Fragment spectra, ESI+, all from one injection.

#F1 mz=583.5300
171.1374; 4 C10H19O2+,
213.1878; 5,
247.2433; 13,
265.2523; 38 C18H33O+,
266.2565; 12,
283.2636; 100 C18H35O2+,
284.2669; 15,
547.5073; 7 C36H67O3+,
548.5141; 5
-> C36H71O5+; most likely C36H70O5 as [M+H]+. No structure assigned. Class: Fatty Acyls. Estimated probability 0.98. Elutes at 574 s.
Structure candidates for C36H70O5 [M+H]+, most likely first: 12-(12-hydroxyoctadecanoyloxy)octadecanoic acid, CCCCCCC(O)CCCCCCCCCCC(=O)OC(CCCCCC)CCCCCCCCCCC(=O)O: 0.13 | 12-(7-hydroxyoctadecanoyloxy)octadecanoic acid, CCCCCCCCCCCC(O)CCCCCC(=O)OC(CCCCCC)CCCCCCCCCCC(=O)O: 0.06 | other: 0.81

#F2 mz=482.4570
252.2674; 11,
264.2690; 100 C18H34N+,
265.2723; 21,
282.2793; 15 C18H36NO+,
446.4327; 8,
464.4458; 48 C30H58NO2+,
465.4495; 20
-> Head-group and chain ions give ceramide: Cer 18:1;O2/12:0, C30H59NO3, [M+H]+. Elutes at 528 s.

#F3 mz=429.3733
149.0952; 6 C10H13O+,
165.0916; 64 C10H13O2+,
166.0960; 7,
177.0911; 6 C11H13O2+,
191.1062; 10 C12H15O2+,
205.1220; 13 C13H17O2+,
219.1373; 6 C14H19O2+,
427.2997; 12,
427.3548; 7,
429.3722; 100 C29H49O2+ precursor
-> Ion formula C29H49O2+; adduct and structure open. Class: Prenol lipids. Estimated probability 0.98. Elutes at 546 s.
Structure candidates for C29H48O2 [M+H]+, most likely first: Cc1c(C)c2c(c(C)c1O)CCC(C)(C=CCC(C)CCCC(C)CCCC(C)C)O2: 0.26 | other: 0.74

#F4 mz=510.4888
252.2701; 12,
264.2702; 95,
265.2726; 17,
282.2787; 11 C18H36NO+,
292.3032; 13,
474.4640; 7,
492.4796; 100,
493.4804; 30,
494.4972; 6,
508.5902; 7
-> Lipid: Cer 18:1;O2/14:0 (C32H63NO3, [M+H]+). Elutes at 559 s.

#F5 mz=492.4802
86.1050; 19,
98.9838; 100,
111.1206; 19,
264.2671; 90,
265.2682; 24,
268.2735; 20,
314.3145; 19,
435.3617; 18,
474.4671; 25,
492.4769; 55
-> Unknown. Elutes at 560 s.

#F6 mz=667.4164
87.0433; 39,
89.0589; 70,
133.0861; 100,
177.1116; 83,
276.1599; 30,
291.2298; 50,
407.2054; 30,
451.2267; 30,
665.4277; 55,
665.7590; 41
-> Unknown. Elutes at 367 s.

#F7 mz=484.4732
200.2006; 25 C12H26NO+,
266.2844; 21 C18H36N+,
267.2864; 6,
284.2945; 39 C18H38NO+,
285.2988; 8,
302.3064; 11,
448.4557; 7,
466.4626; 100 C30H60NO2+,
467.4665; 40,
484.4730; 89 C30H62NO3+ precursor
-> Lipid Cer 30:0;O2 (C30H61NO3, [M+H]+), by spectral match. Compound class: ceramide. Elutes at 533 s.

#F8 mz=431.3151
93.0562; 11,
157.1012; 15 C12H13+,
171.1191; 9,
253.1971; 56,
254.1990; 17,
255.2093; 17,
271.2065; 100 C19H27O+,
272.2092; 15,
413.3052; 43 C27H41O3+,
431.3153; 93 C27H43O4+ precursor
-> Ion formula C27H43O4+; adduct and structure open. Estimated probability 0.98. Elutes at 364 s.

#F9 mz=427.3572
83.0860; 20 C6H11+,
111.1155; 6,
151.0757; 6 C9H11O2+,
165.0900; 92 C10H13O2+,
166.0942; 12,
177.0922; 8,
191.1084; 16,
205.1238; 13,
235.1957; 7,
427.3571; 100 C29H47O2+ precursor
-> C29H47O2+; most likely C29H46O2 as [M+H]+. No structure assigned. Class: Prenol lipids. Estimated probability 0.93. Elutes at 447 s.
Structure candidates for C29H46O2 [M+H]+, most likely first: CC(C)=CCCC(C)=CCCC(C)CCCC1(C)CCc2c(C)c(O)c(C)c(C)c2O1: 0.31 | C=CC(C(C)CCC=C(C)CCCC(C)C)C1(C)CCc2c(C)c(O)c(C)c(C)c2O1: 0.13 | Cc1c(C)c2c(c(C)c1O)CCC(C)(CCCC(C)CC=CC(C)C=CCC(C)C)O2: 0.09 | CC(C)=CCCC(C)CCCC(C)=CCCC1(C)CCc2c(C)c(O)c(C)c(C)c2O1 (in silico): 0.03 | other: 0.44

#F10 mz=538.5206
252.2700; 16,
264.2693; 100 C18H34N+,
265.2700; 27,
266.2781; 7,
282.2786; 39 C18H36NO+,
283.2841; 10,
502.5074; 8,
520.4440; 5,
520.5081; 60 C34H66NO2+,
521.5092; 12
-> [M+H]+ of Cer 18:1;O2/16:0, C34H67NO3 (rule-based lipid annotation). Elutes at 594 s.

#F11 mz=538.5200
252.2693; 8 C17H34N+,
264.2687; 100 C18H34N+,
265.2735; 27,
282.2800; 25 C18H36NO+,
283.2898; 5,
502.4923; 7,
520.5106; 46,
521.5101; 23,
522.5172; 6
-> Cer 18:1;O2/16:0, C34H67NO3, [M+H]+; ceramide by its class-specific fragments. Double-bond positions are not determined. Elutes at 595 s.

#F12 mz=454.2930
216.0634; 5 C5H15NO6P+,
282.2779; 11,
313.2743; 100 C19H37O3+,
314.2772; 20,
393.2402; 8 C19H38O6P+,
436.2821; 23 C21H43NO6P+,
437.2874; 5,
454.2936; 47 C21H45NO7P+ precursor
-> Lipid: LPE 16:0 (C21H44NO7P, [M+H]+). Elutes at 349 s.

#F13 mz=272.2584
105.0437; 9,
114.1217; 9,
212.2320; 14,
230.2483; 98 C14H32NO+,
231.2533; 10,
243.0680; 9,
254.2474; 10 C16H32NO+,
265.0397; 11,
270.2799; 11,
272.2570; 100 C16H34NO2+ precursor
-> Ion formula C16H34NO2+; adduct and structure open. Estimated probability 0.99. Elutes at 361 s.
Structure candidates for C16H33NO2 [M+H]+, most likely first: N-dodecyl-N-(2-hydroxyethyl)acetamide, CCCCCCCCCCCCN(CCO)C(C)=O: 0.12 | other: 0.88

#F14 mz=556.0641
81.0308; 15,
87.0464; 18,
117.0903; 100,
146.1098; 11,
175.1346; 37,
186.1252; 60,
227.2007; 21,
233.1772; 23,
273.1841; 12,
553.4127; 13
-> Not annotated. Elutes at 530 s.

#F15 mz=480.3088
83.0837; 10,
107.0490; 10 C7H7O+,
177.1610; 11,
227.2036; 12,
339.2882; 100 C21H39O3+,
340.2958; 21,
419.2489; 13,
443.3643; 12,
462.2977; 44 C23H45NO6P+,
480.3094; 97 C23H47NO7P+ precursor
-> Fragments are those of a lysophosphatidylethanolamine. Mass fits LPE 18:1, C23H46NO7P, as [M+H]+. Elutes at 358 s.

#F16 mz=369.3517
109.1012; 13 C8H13+,
119.0851; 13 C9H11+,
123.1170; 11 C9H15+,
147.1172; 44 C11H15+,
161.1347; 17,
175.1483; 17 C13H19+,
179.1803; 11 C13H23+,
201.1607; 13,
367.3322; 19,
369.3527; 100 C27H45+ precursor
-> Ion formula C27H45+; adduct and structure open. May be an in-source fragment. Estimated probability 0.97. Elutes at 578 s.

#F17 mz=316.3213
81.0688; 8,
95.0864; 11 C7H11+,
254.2793; 6,
255.2316; 58,
256.2325; 8,
268.3011; 12,
280.3030; 8,
298.3106; 100 C19H40NO+,
299.3155; 21,
316.3202; 95 C19H42NO2+ precursor
-> Ion formula C19H42NO2+; adduct and structure open. Estimated probability 0.98. Elutes at 421 s.

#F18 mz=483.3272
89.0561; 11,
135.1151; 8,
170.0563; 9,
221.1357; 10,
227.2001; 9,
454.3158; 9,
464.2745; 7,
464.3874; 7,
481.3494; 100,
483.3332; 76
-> Not annotated. Elutes at 465 s.

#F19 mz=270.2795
85.1017; 5 C6H13+,
89.0517; 1,
113.1307; 1,
116.1057; 1,
151.1497; 1,
270.2795; 100 C17H36NO+ precursor
-> Ion formula C17H36NO+; adduct and structure open. Estimated probability 0.94. Elutes at 457 s.

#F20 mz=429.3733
163.1119; 6 C11H15O+,
164.0829; 8 C10H12O2+•,
165.0911; 52 C10H13O2+,
166.0942; 5,
177.0912; 5 C11H13O2+,
191.1069; 4 C12H15O2+,
205.1218; 7 C13H17O2+,
219.1356; 4,
427.3063; 3,
429.3732; 100 C29H49O2+ precursor
-> Ion formula C29H49O2+; adduct and structure open. Class: Prenol lipids. Estimated probability 0.96. Elutes at 583 s.

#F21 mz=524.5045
252.2700; 10,
264.2684; 100 C18H34N+,
265.2737; 25,
278.2836; 6 C19H36N+,
282.2779; 17,
488.4857; 10,
506.4957; 85,
507.4970; 28,
508.4962; 9,
522.5992; 19
-> Fragments are those of a ceramide. Mass fits Cer 18:1;O2/15:0, C33H65NO3, as [M+H]+. Elutes at 570 s.

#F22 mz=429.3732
135.0800; 10 C9H11O+,
163.1117; 12 C11H15O+,
164.1162; 13,
165.0916; 100 C10H13O2+,
190.0982; 12 C12H14O2+•,
191.1061; 14 C12H15O2+,
205.1214; 12 C13H17O2+,
427.3028; 24,
427.3553; 20,
429.3707; 86 C29H49O2+ precursor
-> Ion formula C29H49O2+; adduct and structure open. Estimated probability 0.94. Elutes at 545 s.

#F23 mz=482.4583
87.0448; 4 C4H7O2+,
252.2690; 6 C17H34N+,
264.2683; 100 C18H34N+,
265.2715; 19,
282.2804; 13,
446.4361; 9 C30H56NO+,
464.4459; 81 C30H58NO2+,
465.4476; 25,
466.4516; 4
-> Head-group and chain ions give ceramide: Cer 18:1;O2/12:0, C30H59NO3, [M+H]+. Elutes at 528 s.

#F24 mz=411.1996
93.0700; 3 C7H9+,
107.0836; 3,
149.1327; 19 C11H17+,
150.1375; 2,
231.1354; 2 C13H20NaO2+,
291.1559; 4 C15H24NaO4+,
351.1787; 19 C17H28NaO6+,
352.1807; 2,
409.2210; 9,
411.1990; 100 C19H32NaO8+ precursor
-> C19H32NaO8+; most likely C19H32O8 as [M+Na]+. No structure assigned. Class: Carboxylic acids and derivatives. Estimated probability 0.97. Elutes at 315 s.

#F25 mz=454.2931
216.0628; 6 C5H15NO6P+,
282.2776; 9,
313.2742; 100 C19H37O3+,
314.2774; 23,
393.2372; 6,
436.2808; 20 C21H43NO6P+,
437.2862; 5,
454.2927; 51 C21H45NO7P+ precursor
-> Fragments are those of a lysophosphatidylethanolamine. Mass fits LPE 16:0, C21H44NO7P, as [M+H]+. Elutes at 348 s.

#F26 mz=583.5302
135.1175; 10 C10H15+,
149.1304; 8,
153.1266; 6 C10H17O+,
247.2435; 17,
265.2522; 60 C18H33O+,
266.2566; 10,
283.2628; 100 C18H35O2+,
284.2694; 20,
299.2596; 18,
547.5070; 8 C36H67O3+
-> C36H71O5+; most likely C36H70O5 as [M+H]+. No structure assigned. Estimated probability 0.96. Elutes at 572 s.
Structure candidates for C36H70O5 [M+H]+, most likely first: 12-(12-hydroxyoctadecanoyloxy)octadecanoic acid, CCCCCCC(O)CCCCCCCCCCC(=O)OC(CCCCCC)CCCCCCCCCCC(=O)O: 0.13 | 12-(7-hydroxyoctadecanoyloxy)octadecanoic acid, CCCCCCCCCCCC(O)CCCCCC(=O)OC(CCCCCC)CCCCCCCCCCC(=O)O: 0.06 | other: 0.81

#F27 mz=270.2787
85.1012; 8 C6H13+,
97.1007; 5 C7H13+,
133.1037; 3,
209.0230; 7,
228.2316; 4 C14H30NO+,
253.1727; 3,
270.2800; 100 C17H36NO+ precursor
-> Ion formula C17H36NO+; adduct and structure open. Estimated probability 0.96. Elutes at 480 s.
Structure candidates for C17H35NO [M+H]+, most likely first: Capsi-amide, CC(=O)NCCCCCCCCCCCCC(C)C: 0.27 | other: 0.73

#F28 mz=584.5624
268.3029; 14,
280.2998; 22 C19H38N+,
281.3052; 8,
298.3089; 43,
299.3151; 11,
548.5443; 15,
549.5466; 11,
566.5491; 51 C36H72NO3+,
567.5563; 17,
584.5604; 100 C36H74NO4+ precursor
-> C36H74NO4+; most likely C36H73NO4 as [M+H]+. No structure assigned. Class: Sphingolipids. Estimated probability 0.95. Elutes at 592 s.

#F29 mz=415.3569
95.0848; 16 C7H11+,
119.0845; 13,
151.0748; 100 C9H11O2+,
176.1246; 10,
177.0901; 34 C11H13O2+,
187.1142; 9,
191.1057; 37 C12H15O2+,
205.1250; 31,
317.2510; 11,
415.3563; 84 C28H47O2+ precursor
-> Ion formula C28H47O2+; adduct and structure open. Class: Prenol lipids. Estimated probability 0.92. Elutes at 529 s.
Structure candidates for C28H46O2 [M+H]+, most likely first: CC(C)=CCCC(C)CCCC(C)CCCC1(C)CCc2cc(O)c(C)c(C)c2O1: 0.14 | CC(=CCCC1(C)CCc2cc(O)c(C)c(C)c2O1)CCCC(C)CCCC(C)C: 0.12 | CC(=CCCC(C)CCCC1(C)CCc2cc(O)c(C)c(C)c2O1)CCCC(C)C: 0.11 | CC(C)=CCCC(C)CCCC(C)CCCC1(C)CCc2c(C)c(O)cc(C)c2O1: 0.09 | CC(=CCCC(C)CCCC1(C)CCc2c(C)c(O)cc(C)c2O1)CCCC(C)C: 0.09 | other: 0.45

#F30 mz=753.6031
135.1170; 6 C10H15+,
149.1329; 6 C11H17+,
163.1481; 4 C12H19+,
195.1391; 4,
323.2721; 4 C24H35+,
341.2836; 10 C24H37O+,
359.2943; 100 C24H39O2+,
360.2979; 23,
751.4821; 26
-> Ion formula C48H81O6+; adduct and structure open. Estimated probability 1.00. Elutes at 376 s.

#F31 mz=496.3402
89.0579; 5,
104.1064; 29 C5H14NO+,
155.0110; 11 C3H8O5P+,
171.1369; 5 C10H19O2+,
173.0206; 5 C3H10O6P+,
184.0735; 100 C5H15NO4P+,
185.0735; 5,
313.2712; 5,
478.3276; 5 C24H49NO6P+,
496.3392; 86 C24H51NO7P+ precursor
-> Level 3: LPC 16:0 | C24H50NO7P | [M+H]+. Elutes at 352 s.

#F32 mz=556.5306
252.2663; 12,
266.2819; 7,
270.2787; 26 C17H36NO+,
284.2950; 11 C18H38NO+,
288.2949; 7,
520.5050; 9,
521.5149; 7,
538.5178; 45 C34H68NO3+,
539.5274; 19,
556.5308; 100 C34H70NO4+ precursor
-> C34H70NO4+; most likely C34H69NO4 as [M+H]+. No structure assigned. Class: Sphingolipids. Estimated probability 0.95. Elutes at 558 s.

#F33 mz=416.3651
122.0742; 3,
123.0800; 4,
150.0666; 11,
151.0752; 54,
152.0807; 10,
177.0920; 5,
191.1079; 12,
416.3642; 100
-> Unknown. Elutes at 564 s.

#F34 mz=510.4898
252.2738; 14,
264.2676; 100 C18H34N+,
265.2704; 17,
282.2801; 18,
292.3013; 21,
492.4757; 40 C32H62NO2+,
493.4804; 18,
494.4968; 25,
495.5123; 9,
508.5837; 19
-> Lipid: Cer 18:1;O2/14:0 (C32H63NO3, [M+H]+). Elutes at 560 s.

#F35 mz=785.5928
339.2686; 6 C24H35O+,
357.2785; 100 C24H37O2+,
358.2822; 25,
375.2885; 13 C24H39O3+,
376.2923; 4,
785.5925; 10 C48H81O8+ precursor
-> Ion formula C48H81O8+; adduct and structure open. Estimated probability 1.00. Elutes at 323 s.

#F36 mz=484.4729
200.2012; 22 C12H26NO+,
254.2850; 5 C17H36N+,
266.2848; 25 C18H36N+,
284.2948; 44 C18H38NO+,
285.2986; 8,
302.3048; 12 C18H40NO2+,
448.4522; 7 C30H58NO+,
466.4631; 100 C30H60NO2+,
467.4655; 37,
484.4734; 100 C30H62NO3+ precursor
-> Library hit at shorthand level: Cer 30:0;O2 | C30H61NO3 | [M+H]+. Sum composition; the individual chains are not resolved. Compound class: ceramide. Elutes at 534 s.

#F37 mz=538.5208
252.2670; 12,
264.2683; 100 C18H34N+,
265.2717; 35,
282.2800; 30 C18H36NO+,
502.4970; 10 C34H64NO+,
520.5059; 49,
521.5089; 37,
522.5078; 10,
536.5800; 62,
538.5278; 15
-> Lipid: Cer 18:1;O2/16:0 (C34H67NO3, [M+H]+). Elutes at 590 s.

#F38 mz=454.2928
121.1052; 5,
133.0836; 5,
142.0214; 5,
216.0666; 5,
282.2799; 11 C18H36NO+,
313.2743; 100 C19H37O3+,
314.2782; 24,
394.2520; 5,
436.2800; 15,
454.2909; 41 C21H45NO7P+ precursor
-> Level 3: LPE 16:0 | C21H44NO7P | [M+H]+. Elutes at 348 s.

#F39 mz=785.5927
215.1800; 4 C16H23+,
339.2685; 6 C24H35O+,
357.2790; 100 C24H37O2+,
358.2827; 28,
375.2897; 17 C24H39O3+,
376.2939; 4,
785.5928; 11 C48H81O8+ precursor
-> Ion formula C48H81O8+; adduct and structure open. Class: Steroids and steroid derivatives. Estimated probability 1.00. Elutes at 324 s.

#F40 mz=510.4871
236.2418; 8,
252.2669; 8,
264.2671; 100,
265.2713; 28,
282.2795; 14 C18H36NO+,
474.4656; 12 C32H60NO+,
492.4778; 81 C32H62NO2+,
493.4838; 33,
494.4822; 8,
508.5974; 8
-> Head-group and chain ions give ceramide: Cer 18:1;O2/14:0, C32H63NO3, [M+H]+. Elutes at 558 s.

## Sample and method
Source: Homo sapiens
Acquired on: maXis
Preparation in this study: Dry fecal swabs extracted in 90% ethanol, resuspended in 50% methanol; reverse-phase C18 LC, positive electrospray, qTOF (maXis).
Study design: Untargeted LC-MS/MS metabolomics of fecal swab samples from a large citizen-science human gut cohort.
Material: feces
Extract: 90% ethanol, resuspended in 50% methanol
Clinical group: unhealthy (not otherwise specified)
Title: AmericanGut3K dataset
